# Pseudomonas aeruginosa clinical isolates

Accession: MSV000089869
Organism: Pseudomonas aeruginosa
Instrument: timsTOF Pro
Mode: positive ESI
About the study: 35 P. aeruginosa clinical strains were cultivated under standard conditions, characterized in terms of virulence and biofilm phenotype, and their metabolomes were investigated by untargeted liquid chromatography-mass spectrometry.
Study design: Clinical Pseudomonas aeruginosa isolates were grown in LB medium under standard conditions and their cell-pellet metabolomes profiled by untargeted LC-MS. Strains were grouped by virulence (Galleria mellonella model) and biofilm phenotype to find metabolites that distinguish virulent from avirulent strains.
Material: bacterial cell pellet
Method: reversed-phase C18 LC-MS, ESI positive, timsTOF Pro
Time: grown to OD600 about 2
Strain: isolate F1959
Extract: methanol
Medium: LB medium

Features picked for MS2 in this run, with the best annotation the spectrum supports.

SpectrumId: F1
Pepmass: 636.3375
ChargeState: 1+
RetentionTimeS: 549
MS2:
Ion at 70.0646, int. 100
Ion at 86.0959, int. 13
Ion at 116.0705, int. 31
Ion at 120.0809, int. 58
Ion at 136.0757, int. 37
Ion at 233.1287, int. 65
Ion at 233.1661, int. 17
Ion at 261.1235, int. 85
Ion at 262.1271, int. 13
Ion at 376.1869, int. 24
Likely formula C34H45N5O7 ([M+H]+, ion C34H46N5O7+). Estimated probability 0.99.
Fragment ions: m/z 70.0646 C4H8N+; m/z 86.0959 C5H12N+; m/z 116.0705 C5H10NO2+; m/z 120.0809 C8H10N+; m/z 136.0757 C8H10NO+; m/z 233.1287 C13H17N2O2+; m/z 233.1661 C14H21N2O+; m/z 261.1235 C14H17N2O3+; m/z 376.1869 C19H26N3O5+
Ranked candidates for C34H45N5O7 [M+H]+: CCC(C)C(NC(=O)C(N)Cc1ccccc1)C(=O)N1CCCC1C(=O)NC(Cc1ccc(O)cc1)C(=O)N1CCCC1C(=O)O (in silico) 0.07; CC(C)CC(NC(=O)C(N)Cc1ccccc1)C(=O)N1CCCC1C(=O)NC(Cc1ccc(O)cc1)C(=O)N1CCCC1C(=O)O (in silico) 0.03; not listed 0.90

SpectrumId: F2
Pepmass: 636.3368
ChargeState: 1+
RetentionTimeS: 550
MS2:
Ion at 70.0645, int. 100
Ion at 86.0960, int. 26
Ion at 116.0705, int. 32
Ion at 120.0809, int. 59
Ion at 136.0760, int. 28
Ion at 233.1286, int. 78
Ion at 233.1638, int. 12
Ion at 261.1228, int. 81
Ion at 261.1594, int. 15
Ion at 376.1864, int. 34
Likely formula C34H45N5O7 ([M+H]+, ion C34H46N5O7+). Estimated probability 0.99.
Fragment ions: m/z 70.0645 C4H8N+; m/z 86.0960 C5H12N+; m/z 116.0705 C5H10NO2+; m/z 120.0809 C8H10N+; m/z 136.0760 C8H10NO+; m/z 233.1286 C13H17N2O2+; m/z 261.1228 C14H17N2O3+; m/z 261.1594 C15H21N2O2+; m/z 376.1864 C19H26N3O5+
Ranked candidates for C34H45N5O7 [M+H]+: CCC(C)C(NC(=O)C(N)Cc1ccccc1)C(=O)N1CCCC1C(=O)NC(Cc1ccc(O)cc1)C(=O)N1CCCC1C(=O)O (in silico) 0.07; CC(C)CC(NC(=O)C(N)Cc1ccccc1)C(=O)N1CCCC1C(=O)NC(Cc1ccc(O)cc1)C(=O)N1CCCC1C(=O)O (in silico) 0.03; not listed 0.90

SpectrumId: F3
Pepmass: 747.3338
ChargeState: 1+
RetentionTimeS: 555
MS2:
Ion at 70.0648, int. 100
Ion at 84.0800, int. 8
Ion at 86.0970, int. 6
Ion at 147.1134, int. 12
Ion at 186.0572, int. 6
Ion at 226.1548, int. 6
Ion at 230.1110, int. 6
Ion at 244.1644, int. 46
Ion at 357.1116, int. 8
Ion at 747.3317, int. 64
Formula C38H45F2N8O4P ([M+H]+), rings plus double bonds: 20. No structure assigned.
Fragment ions: m/z 70.0648 C4H8N+; m/z 84.0800 C5H10N+; m/z 86.0970 C5H12N+; m/z 747.3317 precursor

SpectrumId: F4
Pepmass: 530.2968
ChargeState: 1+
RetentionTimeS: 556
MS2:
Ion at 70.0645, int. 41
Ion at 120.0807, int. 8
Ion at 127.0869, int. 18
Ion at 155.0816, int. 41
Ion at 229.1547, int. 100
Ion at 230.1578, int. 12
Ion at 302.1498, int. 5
Likely formula C27H39N5O6 ([M+H]+, ion C27H40N5O6+). Estimated probability 0.99.
Fragment ions: m/z 70.0645 C4H8N+; m/z 120.0807 C8H10N+; m/z 127.0869 C6H11N2O+; m/z 155.0816 C7H11N2O2+; m/z 229.1547 C11H21N2O3+; m/z 302.1498 C16H20N3O3+
Ranked candidates for C27H39N5O6 [M+H]+: CCC(C)C(NC(=O)C1CCCN1C(=O)C(Cc1ccccc1)NC(=O)C1CCCN1C(=O)CN)C(=O)O 0.49; CC(C)CC(NC(=O)C1CCCN1C(=O)C(Cc1ccccc1)NC(=O)C1CCCN1C(=O)CN)C(=O)O 0.21; not listed 0.30

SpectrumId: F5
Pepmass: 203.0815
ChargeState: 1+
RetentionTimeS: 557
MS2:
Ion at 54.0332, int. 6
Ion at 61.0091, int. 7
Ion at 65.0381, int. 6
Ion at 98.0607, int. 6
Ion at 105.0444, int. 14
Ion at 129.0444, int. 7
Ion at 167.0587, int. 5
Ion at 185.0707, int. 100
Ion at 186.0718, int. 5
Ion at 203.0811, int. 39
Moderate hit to Vasicinone, O=c1c2ccccc2nc2n1CCC2O; C11H10N2O2 as [M+H]+. The formula is firmer than the structure.
Fragment ions: m/z 105.0444 C6H5N2+ (loss of C5H6O2); m/z 129.0444 C8H5N2+ (loss of C3H6O2); m/z 185.0707 C11H9N2O+ (loss of H2O); m/z 203.0811 precursor

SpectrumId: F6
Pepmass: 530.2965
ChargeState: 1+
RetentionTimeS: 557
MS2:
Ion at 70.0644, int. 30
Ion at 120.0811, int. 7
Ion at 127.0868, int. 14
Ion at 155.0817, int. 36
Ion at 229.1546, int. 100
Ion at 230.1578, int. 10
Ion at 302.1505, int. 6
Likely formula C27H39N5O6 ([M+H]+, ion C27H40N5O6+). Estimated probability 1.00.
Fragment ions: m/z 70.0644 C4H8N+; m/z 120.0811 C8H10N+; m/z 127.0868 C6H11N2O+; m/z 155.0817 C7H11N2O2+; m/z 229.1546 C11H21N2O3+; m/z 302.1505 C16H20N3O3+
Ranked candidates for C27H39N5O6 [M+H]+: CCC(C)C(NC(=O)C1CCCN1C(=O)C(Cc1ccccc1)NC(=O)C1CCCN1C(=O)CN)C(=O)O 0.49; CC(C)CC(NC(=O)C1CCCN1C(=O)C(Cc1ccccc1)NC(=O)C1CCCN1C(=O)CN)C(=O)O 0.21; not listed 0.30

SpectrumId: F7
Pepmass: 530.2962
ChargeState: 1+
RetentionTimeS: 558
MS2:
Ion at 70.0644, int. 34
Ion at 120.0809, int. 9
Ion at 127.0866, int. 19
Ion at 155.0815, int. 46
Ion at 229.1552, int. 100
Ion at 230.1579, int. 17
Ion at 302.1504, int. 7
Likely formula C27H39N5O6 ([M+H]+, ion C27H40N5O6+). Likely class: Polypeptides. Estimated probability 1.00.
Fragment ions: m/z 70.0644 C4H8N+; m/z 120.0809 C8H10N+; m/z 127.0866 C6H11N2O+; m/z 155.0815 C7H11N2O2+; m/z 229.1552 C11H21N2O3+; m/z 302.1504 C16H20N3O3+
Ranked candidates for C27H39N5O6 [M+H]+: CCC(C)C(NC(=O)C1CCCN1C(=O)C(Cc1ccccc1)NC(=O)C1CCCN1C(=O)CN)C(=O)O 0.49; CC(C)CC(NC(=O)C1CCCN1C(=O)C(Cc1ccccc1)NC(=O)C1CCCN1C(=O)CN)C(=O)O 0.21; not listed 0.30

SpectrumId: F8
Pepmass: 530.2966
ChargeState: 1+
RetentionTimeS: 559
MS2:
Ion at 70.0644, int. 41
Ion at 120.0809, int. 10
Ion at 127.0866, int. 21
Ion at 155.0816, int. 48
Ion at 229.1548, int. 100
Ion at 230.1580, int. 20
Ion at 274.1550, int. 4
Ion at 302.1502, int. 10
Likely formula C27H39N5O6 ([M+H]+, ion C27H40N5O6+). Likely class: Polypeptides. Estimated probability 1.00.
Fragment ions: m/z 70.0644 C4H8N+; m/z 120.0809 C8H10N+; m/z 127.0866 C6H11N2O+; m/z 155.0816 C7H11N2O2+; m/z 229.1548 C11H21N2O3+; m/z 274.1550 C15H20N3O2+; m/z 302.1502 C16H20N3O3+
Ranked candidates for C27H39N5O6 [M+H]+: CCC(C)C(NC(=O)C1CCCN1C(=O)C(Cc1ccccc1)NC(=O)C1CCCN1C(=O)CN)C(=O)O 0.49; CC(C)CC(NC(=O)C1CCCN1C(=O)C(Cc1ccccc1)NC(=O)C1CCCN1C(=O)CN)C(=O)O 0.21; not listed 0.30

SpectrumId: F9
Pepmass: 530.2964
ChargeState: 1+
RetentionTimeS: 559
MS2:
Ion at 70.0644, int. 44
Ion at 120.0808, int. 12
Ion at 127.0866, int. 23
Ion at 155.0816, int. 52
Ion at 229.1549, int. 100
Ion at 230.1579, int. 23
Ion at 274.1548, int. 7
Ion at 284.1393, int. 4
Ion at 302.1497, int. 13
Likely formula C27H39N5O6 ([M+H]+, ion C27H40N5O6+). Likely class: Polypeptides. Estimated probability 1.00.
Fragment ions: m/z 70.0644 C4H8N+; m/z 120.0808 C8H10N+; m/z 127.0866 C6H11N2O+; m/z 155.0816 C7H11N2O2+; m/z 229.1549 C11H21N2O3+; m/z 274.1548 C15H20N3O2+; m/z 284.1393 C16H18N3O2+; m/z 302.1497 C16H20N3O3+
Ranked candidates for C27H39N5O6 [M+H]+: CCC(C)C(NC(=O)C1CCCN1C(=O)C(Cc1ccccc1)NC(=O)C1CCCN1C(=O)CN)C(=O)O 0.49; CC(C)CC(NC(=O)C1CCCN1C(=O)C(Cc1ccccc1)NC(=O)C1CCCN1C(=O)CN)C(=O)O 0.21; not listed 0.30

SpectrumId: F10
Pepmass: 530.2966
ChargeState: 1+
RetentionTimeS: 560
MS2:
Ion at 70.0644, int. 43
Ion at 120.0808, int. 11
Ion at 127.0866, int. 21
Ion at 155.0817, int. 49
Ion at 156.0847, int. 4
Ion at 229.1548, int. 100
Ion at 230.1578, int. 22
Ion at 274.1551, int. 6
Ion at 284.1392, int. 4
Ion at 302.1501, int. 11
Likely formula C27H39N5O6 ([M+H]+, ion C27H40N5O6+). Likely class: Polypeptides. Estimated probability 1.00.
Fragment ions: m/z 70.0644 C4H8N+; m/z 120.0808 C8H10N+; m/z 127.0866 C6H11N2O+; m/z 155.0817 C7H11N2O2+; m/z 229.1548 C11H21N2O3+; m/z 274.1551 C15H20N3O2+; m/z 284.1392 C16H18N3O2+; m/z 302.1501 C16H20N3O3+
Ranked candidates for C27H39N5O6 [M+H]+: CCC(C)C(NC(=O)C1CCCN1C(=O)C(Cc1ccccc1)NC(=O)C1CCCN1C(=O)CN)C(=O)O 0.49; CC(C)CC(NC(=O)C1CCCN1C(=O)C(Cc1ccccc1)NC(=O)C1CCCN1C(=O)CN)C(=O)O 0.21; not listed 0.30

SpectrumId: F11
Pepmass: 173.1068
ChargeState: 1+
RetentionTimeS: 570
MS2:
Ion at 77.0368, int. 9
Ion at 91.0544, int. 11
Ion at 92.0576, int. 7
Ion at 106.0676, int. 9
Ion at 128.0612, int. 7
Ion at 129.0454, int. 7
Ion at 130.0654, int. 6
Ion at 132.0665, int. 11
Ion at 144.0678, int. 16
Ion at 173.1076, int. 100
Composition C11H13N2+; not identified further. Estimated probability 0.93.
Fragment ions: m/z 91.0544 C7H7+ (loss of C4H6N2); m/z 128.0612 C10H8+•; m/z 129.0454 C8H5N2+ (loss of C3H8); m/z 130.0654 C9H8N+ (loss of C2H5N); m/z 144.0678 C9H8N2+•; m/z 173.1076 precursor

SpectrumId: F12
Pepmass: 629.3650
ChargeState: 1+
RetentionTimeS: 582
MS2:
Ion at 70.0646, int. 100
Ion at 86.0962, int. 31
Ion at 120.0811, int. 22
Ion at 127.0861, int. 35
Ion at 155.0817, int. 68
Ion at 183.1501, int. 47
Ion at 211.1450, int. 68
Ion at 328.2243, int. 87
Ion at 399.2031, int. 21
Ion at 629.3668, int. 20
Likely formula C32H48N6O7 ([M+H]+, ion C32H49N6O7+). Estimated probability 0.96.
Fragment ions: m/z 70.0646 C4H8N+; m/z 86.0962 C5H12N+; m/z 120.0811 C8H10N+; m/z 127.0861 C6H11N2O+; m/z 155.0817 C7H11N2O2+; m/z 183.1501 C10H19N2O+; m/z 211.1450 C11H19N2O2+; m/z 328.2243 C16H30N3O4+; m/z 399.2031 C21H27N4O4+; m/z 629.3668 precursor
Ranked candidates for C32H48N6O7 [M+H]+: CCC(C)C(NC(=O)C1CCCN1C(=O)C(Cc1ccccc1)NC(=O)C1CCCN1C(=O)CN)C(=O)NC(C(=O)O)C(C)C 0.44; CC(C)CC(NC(=O)C1CCCN1C(=O)C(Cc1ccccc1)NC(=O)C1CCCN1C(=O)CN)C(=O)NC(C(=O)O)C(C)C (in silico) 0.07; not listed 0.49

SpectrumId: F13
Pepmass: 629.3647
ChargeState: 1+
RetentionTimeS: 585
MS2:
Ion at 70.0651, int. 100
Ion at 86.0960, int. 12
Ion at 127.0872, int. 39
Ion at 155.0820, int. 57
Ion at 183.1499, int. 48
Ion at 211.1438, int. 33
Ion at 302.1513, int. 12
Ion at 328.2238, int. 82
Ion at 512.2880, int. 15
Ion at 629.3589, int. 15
Likely formula C32H48N6O7 ([M+H]+, ion C32H49N6O7+). Estimated probability 0.95.
Fragment ions: m/z 70.0651 C4H8N+; m/z 86.0960 C5H12N+; m/z 127.0872 C6H11N2O+; m/z 155.0820 C7H11N2O2+; m/z 183.1499 C10H19N2O+; m/z 211.1438 C11H19N2O2+; m/z 328.2238 C16H30N3O4+; m/z 512.2880 C27H38N5O5+; m/z 629.3589 precursor
Ranked candidates for C32H48N6O7 [M+H]+: CCC(C)C(NC(=O)C1CCCN1C(=O)C(Cc1ccccc1)NC(=O)C1CCCN1C(=O)CN)C(=O)NC(C(=O)O)C(C)C 0.44; CC(C)CC(NC(=O)C1CCCN1C(=O)C(Cc1ccccc1)NC(=O)C1CCCN1C(=O)CN)C(=O)NC(C(=O)O)C(C)C (in silico) 0.07; not listed 0.49

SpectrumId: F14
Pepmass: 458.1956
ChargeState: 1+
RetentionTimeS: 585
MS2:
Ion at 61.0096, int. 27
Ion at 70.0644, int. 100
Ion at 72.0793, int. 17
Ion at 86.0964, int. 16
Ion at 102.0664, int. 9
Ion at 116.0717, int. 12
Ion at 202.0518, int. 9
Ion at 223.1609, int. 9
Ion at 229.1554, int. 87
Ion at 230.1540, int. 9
Likely formula C20H31N3O7S ([M+H]+, ion C20H32N3O7S+). Estimated probability 0.93.
Fragment ions: m/z 70.0644 C4H8N+; m/z 86.0964 C5H12N+; m/z 102.0664 C3H8N3O+; m/z 116.0717 C5H10NO2+; m/z 229.1554 C11H21N2O3+; m/z 230.1540 C15H20NO+

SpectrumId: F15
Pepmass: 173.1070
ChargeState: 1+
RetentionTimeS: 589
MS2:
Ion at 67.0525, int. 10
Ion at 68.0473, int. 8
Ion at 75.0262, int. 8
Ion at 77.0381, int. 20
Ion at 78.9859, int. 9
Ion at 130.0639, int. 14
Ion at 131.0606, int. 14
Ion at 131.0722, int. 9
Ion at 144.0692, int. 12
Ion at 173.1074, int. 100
Composition C11H13N2+; not identified further. Estimated probability 0.96.
Fragment ions: m/z 77.0381 C6H5+ (loss of C5H8N2); m/z 131.0606 C8H7N2+ (loss of C3H6); m/z 131.0722 C9H9N+•; m/z 144.0692 C9H8N2+•; m/z 173.1074 precursor

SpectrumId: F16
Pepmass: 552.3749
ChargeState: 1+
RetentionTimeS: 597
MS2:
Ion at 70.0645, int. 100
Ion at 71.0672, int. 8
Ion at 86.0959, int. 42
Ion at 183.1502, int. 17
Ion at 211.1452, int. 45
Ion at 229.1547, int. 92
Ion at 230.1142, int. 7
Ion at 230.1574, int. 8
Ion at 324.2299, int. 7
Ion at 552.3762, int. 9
Likely formula C28H49N5O6 ([M+H]+, ion C28H50N5O6+). Estimated probability 0.92.
Fragment ions: m/z 70.0645 C4H8N+; m/z 86.0959 C5H12N+; m/z 183.1502 C10H19N2O+; m/z 211.1452 C11H19N2O2+; m/z 229.1547 C11H21N2O3+; m/z 230.1142 C9H16N3O4+; m/z 552.3762 precursor
Ranked candidates for C28H49N5O6 [M+H]+: CC(C)CC(N)C(=O)N1CCCC1C(=O)NC(CC(C)C)C(=O)N1CCCC1C(=O)NC(CC(C)C)C(=O)O 0.23; CCC(C)C(N)C(=O)N1CCCC1C(=O)NC(C(=O)N1CCCC1C(=O)NC(C(=O)O)C(C)CC)C(C)CC (in silico) 0.08; not listed 0.69

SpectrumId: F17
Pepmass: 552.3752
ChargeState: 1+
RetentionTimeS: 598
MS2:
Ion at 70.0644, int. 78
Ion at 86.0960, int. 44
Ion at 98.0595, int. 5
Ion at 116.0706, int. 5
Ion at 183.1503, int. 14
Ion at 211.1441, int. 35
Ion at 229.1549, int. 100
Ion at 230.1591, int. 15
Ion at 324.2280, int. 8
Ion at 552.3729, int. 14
Likely formula C28H49N5O6 ([M+H]+, ion C28H50N5O6+). Estimated probability 0.91.
Fragment ions: m/z 70.0644 C4H8N+; m/z 86.0960 C5H12N+; m/z 98.0595 C5H8NO+; m/z 116.0706 C5H10NO2+; m/z 183.1503 C10H19N2O+; m/z 211.1441 C11H19N2O2+; m/z 229.1549 C11H21N2O3+; m/z 324.2280 C17H30N3O3+; m/z 552.3729 precursor
Ranked candidates for C28H49N5O6 [M+H]+: CC(C)CC(N)C(=O)N1CCCC1C(=O)NC(CC(C)C)C(=O)N1CCCC1C(=O)NC(CC(C)C)C(=O)O 0.23; CCC(C)C(N)C(=O)N1CCCC1C(=O)NC(C(=O)N1CCCC1C(=O)NC(C(=O)O)C(C)CC)C(C)CC (in silico) 0.08; not listed 0.69

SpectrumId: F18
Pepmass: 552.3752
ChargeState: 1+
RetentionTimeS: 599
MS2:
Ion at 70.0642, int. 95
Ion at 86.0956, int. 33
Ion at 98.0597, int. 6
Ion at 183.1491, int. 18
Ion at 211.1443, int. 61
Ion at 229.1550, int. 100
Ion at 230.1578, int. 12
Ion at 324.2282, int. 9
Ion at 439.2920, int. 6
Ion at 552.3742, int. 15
Likely formula C28H49N5O6 ([M+H]+, ion C28H50N5O6+). Estimated probability 0.91.
Fragment ions: m/z 70.0642 C4H8N+; m/z 86.0956 C5H12N+; m/z 98.0597 C5H8NO+; m/z 183.1491 C10H19N2O+; m/z 211.1443 C11H19N2O2+; m/z 229.1550 C11H21N2O3+; m/z 324.2282 C17H30N3O3+; m/z 439.2920 C22H39N4O5+; m/z 552.3742 precursor
Ranked candidates for C28H49N5O6 [M+H]+: CC(C)CC(N)C(=O)N1CCCC1C(=O)NC(CC(C)C)C(=O)N1CCCC1C(=O)NC(CC(C)C)C(=O)O 0.23; CCC(C)C(N)C(=O)N1CCCC1C(=O)NC(C(=O)N1CCCC1C(=O)NC(C(=O)O)C(C)CC)C(C)CC (in silico) 0.08; not listed 0.69

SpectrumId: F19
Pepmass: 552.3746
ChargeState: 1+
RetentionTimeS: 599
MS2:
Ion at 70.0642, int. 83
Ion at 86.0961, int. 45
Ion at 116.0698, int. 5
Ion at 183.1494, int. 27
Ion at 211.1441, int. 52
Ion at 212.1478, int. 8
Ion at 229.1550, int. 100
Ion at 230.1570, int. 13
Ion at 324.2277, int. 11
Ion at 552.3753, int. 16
Likely formula C28H49N5O6 ([M+H]+, ion C28H50N5O6+). Estimated probability 0.92.
Fragment ions: m/z 86.0961 C5H12N+; m/z 116.0698 C5H10NO2+; m/z 183.1494 C10H19N2O+; m/z 211.1441 C11H19N2O2+; m/z 229.1550 C11H21N2O3+; m/z 324.2277 C17H30N3O3+; m/z 552.3753 precursor
Ranked candidates for C28H49N5O6 [M+H]+: CC(C)CC(N)C(=O)N1CCCC1C(=O)NC(CC(C)C)C(=O)N1CCCC1C(=O)NC(CC(C)C)C(=O)O 0.23; CCC(C)C(N)C(=O)N1CCCC1C(=O)NC(C(=O)N1CCCC1C(=O)NC(C(=O)O)C(C)CC)C(C)CC (in silico) 0.08; not listed 0.69

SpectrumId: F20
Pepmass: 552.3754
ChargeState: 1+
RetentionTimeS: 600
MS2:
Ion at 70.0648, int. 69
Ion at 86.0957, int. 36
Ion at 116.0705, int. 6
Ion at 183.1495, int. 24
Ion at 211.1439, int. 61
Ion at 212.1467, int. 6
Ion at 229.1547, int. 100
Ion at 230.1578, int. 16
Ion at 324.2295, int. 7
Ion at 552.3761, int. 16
Likely formula C28H49N5O6 ([M+H]+, ion C28H50N5O6+). Estimated probability 0.92.
Fragment ions: m/z 70.0648 C4H8N+; m/z 86.0957 C5H12N+; m/z 116.0705 C5H10NO2+; m/z 183.1495 C10H19N2O+; m/z 211.1439 C11H19N2O2+; m/z 229.1547 C11H21N2O3+; m/z 324.2295 C17H30N3O3+; m/z 552.3761 precursor
Ranked candidates for C28H49N5O6 [M+H]+: CC(C)CC(N)C(=O)N1CCCC1C(=O)NC(CC(C)C)C(=O)N1CCCC1C(=O)NC(CC(C)C)C(=O)O 0.23; CCC(C)C(N)C(=O)N1CCCC1C(=O)NC(C(=O)N1CCCC1C(=O)NC(C(=O)O)C(C)CC)C(C)CC (in silico) 0.08; not listed 0.69

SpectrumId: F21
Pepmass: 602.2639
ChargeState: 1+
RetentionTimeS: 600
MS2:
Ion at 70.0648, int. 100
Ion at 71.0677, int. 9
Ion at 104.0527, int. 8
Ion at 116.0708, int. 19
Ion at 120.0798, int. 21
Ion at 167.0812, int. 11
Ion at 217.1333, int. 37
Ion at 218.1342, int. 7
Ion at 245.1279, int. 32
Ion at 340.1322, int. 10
Likely formula C29H39N5O7S ([M+H]+, ion C29H40N5O7S+). Likely class: Polypeptides. Estimated probability 0.95.
Fragment ions: m/z 70.0648 C4H8N+; m/z 104.0527 C4H10NS+; m/z 116.0708 C5H10NO2+; m/z 167.0812 C8H11N2O2+; m/z 217.1333 C13H17N2O+; m/z 245.1279 C14H17N2O2+; m/z 340.1322 C15H22N3O4S+
Ranked candidates for C29H39N5O7S [M+H]+: CSCCC(NC(=O)C1CCC(=O)N1)C(=O)N1CCCC1C(=O)NC(Cc1ccccc1)C(=O)N1CCCC1C(=O)O (in silico) 0.21; not listed 0.79

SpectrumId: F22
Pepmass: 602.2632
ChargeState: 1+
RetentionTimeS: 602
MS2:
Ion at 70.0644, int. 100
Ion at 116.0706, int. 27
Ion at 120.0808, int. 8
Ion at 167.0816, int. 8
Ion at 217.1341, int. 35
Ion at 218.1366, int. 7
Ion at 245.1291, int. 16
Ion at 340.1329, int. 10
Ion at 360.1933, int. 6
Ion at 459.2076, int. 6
Likely formula C29H39N5O7S ([M+H]+, ion C29H40N5O7S+). Likely class: Polypeptides. Estimated probability 0.97.
Fragment ions: m/z 70.0644 C4H8N+; m/z 116.0706 C5H10NO2+; m/z 120.0808 C8H10N+; m/z 167.0816 C8H11N2O2+; m/z 217.1341 C13H17N2O+; m/z 245.1291 C14H17N2O2+; m/z 340.1329 C15H22N3O4S+; m/z 459.2076 C23H31N4O4S+
Ranked candidates for C29H39N5O7S [M+H]+: CSCCC(NC(=O)C1CCC(=O)N1)C(=O)N1CCCC1C(=O)NC(Cc1ccccc1)C(=O)N1CCCC1C(=O)O (in silico) 0.21; not listed 0.79

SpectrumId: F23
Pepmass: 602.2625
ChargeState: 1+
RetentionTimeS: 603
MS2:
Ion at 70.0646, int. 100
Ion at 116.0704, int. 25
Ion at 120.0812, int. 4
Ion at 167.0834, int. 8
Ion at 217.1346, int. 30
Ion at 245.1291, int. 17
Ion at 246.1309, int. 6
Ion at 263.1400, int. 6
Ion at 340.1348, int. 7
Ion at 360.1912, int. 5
Likely formula C29H39N5O7S ([M+H]+, ion C29H40N5O7S+). Likely class: Polypeptides. Estimated probability 0.97.
Fragment ions: m/z 70.0646 C4H8N+; m/z 116.0704 C5H10NO2+; m/z 120.0812 C8H10N+; m/z 217.1346 C13H17N2O+; m/z 245.1291 C14H17N2O2+; m/z 263.1400 C14H19N2O3+
Ranked candidates for C29H39N5O7S [M+H]+: CSCCC(NC(=O)C1CCC(=O)N1)C(=O)N1CCCC1C(=O)NC(Cc1ccccc1)C(=O)N1CCCC1C(=O)O (in silico) 0.21; not listed 0.79

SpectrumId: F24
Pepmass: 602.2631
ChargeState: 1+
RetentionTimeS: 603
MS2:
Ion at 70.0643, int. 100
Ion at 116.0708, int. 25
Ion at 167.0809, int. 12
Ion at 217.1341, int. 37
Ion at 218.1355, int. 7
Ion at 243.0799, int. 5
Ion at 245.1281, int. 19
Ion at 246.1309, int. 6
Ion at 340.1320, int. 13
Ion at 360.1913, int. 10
Likely formula C29H39N5O7S ([M+H]+, ion C29H40N5O7S+). Estimated probability 0.98.
Fragment ions: m/z 70.0643 C4H8N+; m/z 116.0708 C5H10NO2+; m/z 167.0809 C8H11N2O2+; m/z 217.1341 C13H17N2O+; m/z 245.1281 C14H17N2O2+; m/z 340.1320 C15H22N3O4S+
Ranked candidates for C29H39N5O7S [M+H]+: CSCCC(NC(=O)C1CCC(=O)N1)C(=O)N1CCCC1C(=O)NC(Cc1ccccc1)C(=O)N1CCCC1C(=O)O (in silico) 0.21; not listed 0.79

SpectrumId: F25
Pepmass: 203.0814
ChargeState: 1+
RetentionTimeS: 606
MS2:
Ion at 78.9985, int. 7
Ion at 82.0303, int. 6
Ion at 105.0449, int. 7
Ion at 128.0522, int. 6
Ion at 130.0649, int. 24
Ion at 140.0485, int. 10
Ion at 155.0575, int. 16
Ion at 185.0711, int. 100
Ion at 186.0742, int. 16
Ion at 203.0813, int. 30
Neutral formula C11H10N2O2 ([M+H]+); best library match Vasicinone, SMILES O=c1c2ccccc2nc2n1CCC2O.
Fragment ions: m/z 105.0449 C6H5N2+ (loss of C5H6O2); m/z 130.0649 C9H8N+ (loss of C2H3NO2); m/z 185.0711 C11H9N2O+ (loss of H2O); m/z 203.0813 precursor

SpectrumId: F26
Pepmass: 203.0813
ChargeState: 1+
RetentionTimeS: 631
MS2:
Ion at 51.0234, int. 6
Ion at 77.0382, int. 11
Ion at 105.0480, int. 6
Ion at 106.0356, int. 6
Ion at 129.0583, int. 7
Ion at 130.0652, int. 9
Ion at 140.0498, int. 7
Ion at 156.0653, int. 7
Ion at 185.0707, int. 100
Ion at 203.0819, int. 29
[M+H]+ of C11H10N2O2: Vasicinone, O=c1c2ccccc2nc2n1CCC2O, or an isomer much like it. Likely class: Diazanaphthalenes. Estimated probability 0.91.
Fragment ions: m/z 51.0234 C4H3+; m/z 77.0382 C6H5+; m/z 130.0652 C9H8N+ (loss of C2H3NO2); m/z 140.0498 C10H6N+ (loss of CH5NO2); m/z 185.0707 C11H9N2O+ (loss of H2O); m/z 203.0819 precursor
Ranked candidates for C11H10N2O2 [M+H]+: Vasicinone, O=c1c2ccccc2nc2n1CCC2O 0.42; not listed 0.58

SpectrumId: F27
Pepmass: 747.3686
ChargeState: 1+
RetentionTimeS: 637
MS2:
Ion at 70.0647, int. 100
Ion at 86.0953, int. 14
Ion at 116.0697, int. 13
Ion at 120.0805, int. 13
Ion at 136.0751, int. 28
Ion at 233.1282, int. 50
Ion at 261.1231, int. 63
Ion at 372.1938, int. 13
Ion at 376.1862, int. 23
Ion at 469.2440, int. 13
Likely formula C39H50N6O9 ([M+H]+, ion C39H51N6O9+). Estimated probability 0.92.
Fragment ions: m/z 70.0647 C4H8N+; m/z 120.0805 C8H10N+; m/z 136.0751 C8H10NO+; m/z 233.1282 C13H17N2O2+; m/z 261.1231 C14H17N2O3+; m/z 376.1862 C19H26N3O5+
Ranked candidates for C39H50N6O9 [M+H]+: CC(C)CC(NC(=O)C(Cc1ccccc1)NC(=O)C1CCC(=O)N1)C(=O)N1CCCC1C(=O)NC(Cc1ccc(O)cc1)C(=O)N1CCCC1C(=O)O (in silico) 0.10; not listed 0.90

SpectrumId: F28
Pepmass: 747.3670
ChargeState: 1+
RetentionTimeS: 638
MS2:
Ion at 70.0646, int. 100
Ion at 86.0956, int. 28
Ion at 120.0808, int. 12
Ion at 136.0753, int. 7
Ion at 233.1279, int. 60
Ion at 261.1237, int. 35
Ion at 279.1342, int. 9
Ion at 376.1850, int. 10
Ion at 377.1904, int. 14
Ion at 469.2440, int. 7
Likely formula C39H50N6O9 ([M+H]+, ion C39H51N6O9+). Estimated probability 0.94.
Fragment ions: m/z 70.0646 C4H8N+; m/z 86.0956 C5H12N+; m/z 120.0808 C8H10N+; m/z 136.0753 C8H10NO+; m/z 233.1279 C13H17N2O2+; m/z 261.1237 C14H17N2O3+
Ranked candidates for C39H50N6O9 [M+H]+: CC(C)CC(NC(=O)C(Cc1ccccc1)NC(=O)C1CCC(=O)N1)C(=O)N1CCCC1C(=O)NC(Cc1ccc(O)cc1)C(=O)N1CCCC1C(=O)O (in silico) 0.10; not listed 0.90

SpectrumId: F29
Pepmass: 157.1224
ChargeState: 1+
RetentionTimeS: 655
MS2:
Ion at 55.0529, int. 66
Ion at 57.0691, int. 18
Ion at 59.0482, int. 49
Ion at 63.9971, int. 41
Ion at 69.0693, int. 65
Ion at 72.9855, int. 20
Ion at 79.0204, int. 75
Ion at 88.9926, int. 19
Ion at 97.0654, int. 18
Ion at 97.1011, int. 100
Composition C9H17O2+; not identified further. This ion alone may not settle the call. Estimated probability 0.97.
Fragment ions: m/z 57.0691 C4H9+; m/z 59.0482 C3H7O+ (loss of C6H10O); m/z 69.0693 C5H9+ (loss of C4H8O2); m/z 97.0654 C6H9O+ (loss of C3H8O); m/z 97.1011 C7H13+ (loss of C2H4O2)

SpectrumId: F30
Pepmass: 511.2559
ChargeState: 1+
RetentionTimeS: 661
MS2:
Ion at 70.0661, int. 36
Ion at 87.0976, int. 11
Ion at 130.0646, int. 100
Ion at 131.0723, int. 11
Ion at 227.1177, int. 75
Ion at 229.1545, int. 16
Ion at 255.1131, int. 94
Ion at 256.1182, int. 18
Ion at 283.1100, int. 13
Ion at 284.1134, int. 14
Likely formula C27H34N4O6 ([M+H]+, ion C27H35N4O6+). Estimated probability 0.90.
Fragment ions: m/z 70.0661 C4H8N+; m/z 130.0646 C9H8N+; m/z 131.0723 C9H9N+•; m/z 227.1177 C14H15N2O+; m/z 229.1545 C11H21N2O3+; m/z 255.1131 C15H15N2O2+; m/z 284.1134 C13H18NO6+

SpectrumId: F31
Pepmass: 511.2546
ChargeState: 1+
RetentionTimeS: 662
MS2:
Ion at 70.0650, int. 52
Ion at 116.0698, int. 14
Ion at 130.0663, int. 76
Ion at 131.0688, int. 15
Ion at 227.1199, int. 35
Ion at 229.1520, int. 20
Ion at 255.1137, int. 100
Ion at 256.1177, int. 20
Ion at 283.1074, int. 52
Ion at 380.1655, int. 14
Likely formula C27H34N4O6 ([M+H]+, ion C27H35N4O6+). Estimated probability 0.93.
Fragment ions: m/z 70.0650 C4H8N+; m/z 116.0698 C5H10NO2+; m/z 255.1137 C15H15N2O2+; m/z 283.1074 C16H15N2O3+; m/z 380.1655 C26H22NO2+

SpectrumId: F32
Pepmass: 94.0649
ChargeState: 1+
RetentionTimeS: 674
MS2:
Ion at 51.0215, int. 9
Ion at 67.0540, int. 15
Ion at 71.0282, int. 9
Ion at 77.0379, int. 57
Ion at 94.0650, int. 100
Composition C6H8N+; not identified further. Estimated probability 1.00.
Fragment ions: m/z 67.0540 C5H7+ (loss of HCN); m/z 77.0379 C6H5+ (loss of NH3); m/z 94.0650 precursor

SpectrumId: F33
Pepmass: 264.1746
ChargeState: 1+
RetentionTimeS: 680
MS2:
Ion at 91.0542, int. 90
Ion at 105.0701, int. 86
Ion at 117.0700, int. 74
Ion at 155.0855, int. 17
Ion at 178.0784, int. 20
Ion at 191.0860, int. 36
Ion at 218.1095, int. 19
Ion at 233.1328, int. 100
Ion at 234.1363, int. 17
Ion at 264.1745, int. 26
Neutral formula C19H21N ([M+H]+); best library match Nortriptyline, SMILES CNCCC=C1c2ccccc2CCc2ccccc21.
Fragment ions: m/z 91.0542 C7H7+ benzyl/tropylium; m/z 105.0701 C8H9+; m/z 117.0700 C9H9+; m/z 155.0855 C12H11+; m/z 178.0784 C14H10+•; m/z 191.0860 C15H11+ (loss of C4H11N); m/z 218.1095 C17H14+•; m/z 233.1328 C18H17+ (loss of CH5N); m/z 264.1745 precursor

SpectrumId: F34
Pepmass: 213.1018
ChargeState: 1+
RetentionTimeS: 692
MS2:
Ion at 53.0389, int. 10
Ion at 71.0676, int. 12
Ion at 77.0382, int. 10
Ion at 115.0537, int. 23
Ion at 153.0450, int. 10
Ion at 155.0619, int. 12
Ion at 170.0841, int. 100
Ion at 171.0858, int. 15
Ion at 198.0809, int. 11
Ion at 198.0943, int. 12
Likely formula C13H12N2O ([M+H]+, ion C13H13N2O+). Estimated probability 0.94.
Fragment ions: m/z 53.0389 C4H5+; m/z 77.0382 C6H5+; m/z 115.0537 C9H7+ (loss of C4H6N2O); m/z 170.0841 C11H10N2+•
Ranked candidates for C13H12N2O [M+H]+: Harmine, COc1ccc2c(c1)[nH]c1c(C)nccc12 0.34; 6-Methoxyharman, COc1ccc2[nH]c3c(C)nccc3c2c1 0.08; 7-methoxy-1-methyl-2H-pyrido[3,4-b]indole, COc1ccc2c3cc[nH]c(C)c-3nc2c1 0.07; not listed 0.51

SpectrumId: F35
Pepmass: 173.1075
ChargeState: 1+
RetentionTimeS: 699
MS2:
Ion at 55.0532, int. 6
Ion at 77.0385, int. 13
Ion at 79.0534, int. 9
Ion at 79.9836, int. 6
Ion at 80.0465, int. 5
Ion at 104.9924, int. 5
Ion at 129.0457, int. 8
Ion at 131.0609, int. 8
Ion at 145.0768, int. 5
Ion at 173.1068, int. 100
Composition C11H13N2+; not identified further. Estimated probability 0.93.
Fragment ions: m/z 77.0385 C6H5+ (loss of C5H8N2); m/z 79.0534 C6H7+ (loss of C5H6N2); m/z 129.0457 C8H5N2+ (loss of C3H8); m/z 131.0609 C8H7N2+ (loss of C3H6); m/z 145.0768 C9H9N2+ (loss of C2H4); m/z 173.1068 precursor

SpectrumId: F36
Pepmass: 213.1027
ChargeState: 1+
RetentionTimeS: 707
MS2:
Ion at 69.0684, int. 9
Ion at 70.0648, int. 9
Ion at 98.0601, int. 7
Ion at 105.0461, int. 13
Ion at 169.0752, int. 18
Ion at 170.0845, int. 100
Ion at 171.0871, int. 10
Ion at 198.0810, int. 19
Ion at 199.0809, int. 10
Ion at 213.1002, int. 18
Likely formula C13H12N2O ([M+H]+, ion C13H13N2O+). Estimated probability 0.96.
Fragment ions: m/z 70.0648 C4H8N+; m/z 98.0601 C5H8NO+; m/z 169.0752 C11H9N2+ (loss of C2H4O); m/z 170.0845 C11H10N2+•; m/z 213.1002 precursor
Ranked candidates for C13H12N2O [M+H]+: Harmine, COc1ccc2c(c1)[nH]c1c(C)nccc12 0.25; 6-Methoxyharman, COc1ccc2[nH]c3c(C)nccc3c2c1 0.08; 7-methoxy-1-methyl-2H-pyrido[3,4-b]indole, COc1ccc2c3cc[nH]c(C)c-3nc2c1 0.04; not listed 0.63

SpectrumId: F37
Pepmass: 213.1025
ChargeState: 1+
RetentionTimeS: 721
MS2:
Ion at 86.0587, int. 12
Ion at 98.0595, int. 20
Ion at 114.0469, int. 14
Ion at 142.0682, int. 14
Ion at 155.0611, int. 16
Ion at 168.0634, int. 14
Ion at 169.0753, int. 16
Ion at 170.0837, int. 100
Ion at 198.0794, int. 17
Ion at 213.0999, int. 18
Likely formula C13H12N2O ([M+H]+, ion C13H13N2O+). Estimated probability 0.91.
Fragment ions: m/z 98.0595 C5H8NO+; m/z 114.0469 C9H6+•; m/z 155.0611 C10H7N2+ (loss of C3H6O); m/z 169.0753 C11H9N2+ (loss of C2H4O); m/z 170.0837 C11H10N2+•; m/z 198.0794 C12H10N2O+•
Ranked candidates for C13H12N2O [M+H]+: Harmine, COc1ccc2c(c1)[nH]c1c(C)nccc12 0.34; 6-Methoxyharman, COc1ccc2[nH]c3c(C)nccc3c2c1 0.19; not listed 0.47

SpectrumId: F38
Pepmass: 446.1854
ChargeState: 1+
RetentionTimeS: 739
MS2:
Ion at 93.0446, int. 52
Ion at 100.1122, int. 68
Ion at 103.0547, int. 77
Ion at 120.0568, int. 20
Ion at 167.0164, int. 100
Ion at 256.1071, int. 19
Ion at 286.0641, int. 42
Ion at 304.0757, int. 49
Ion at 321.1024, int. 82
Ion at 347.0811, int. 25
Likely formula C21H27N5O4S ([M+H]+, ion C21H28N5O4S+). Likely class: Benzene and substituted derivatives. Estimated probability 1.00.
Fragment ions: m/z 93.0446 C5H5N2+; m/z 100.1122 C6H14N+; m/z 103.0547 C8H7+; m/z 120.0568 C8H8O+•; m/z 167.0164 C8H7O2S+; m/z 286.0641 C14H12N3O2S+; m/z 304.0757 C14H14N3O3S+; m/z 321.1024 C14H17N4O3S+; m/z 347.0811 C15H15N4O4S+ (loss of C6H13N)
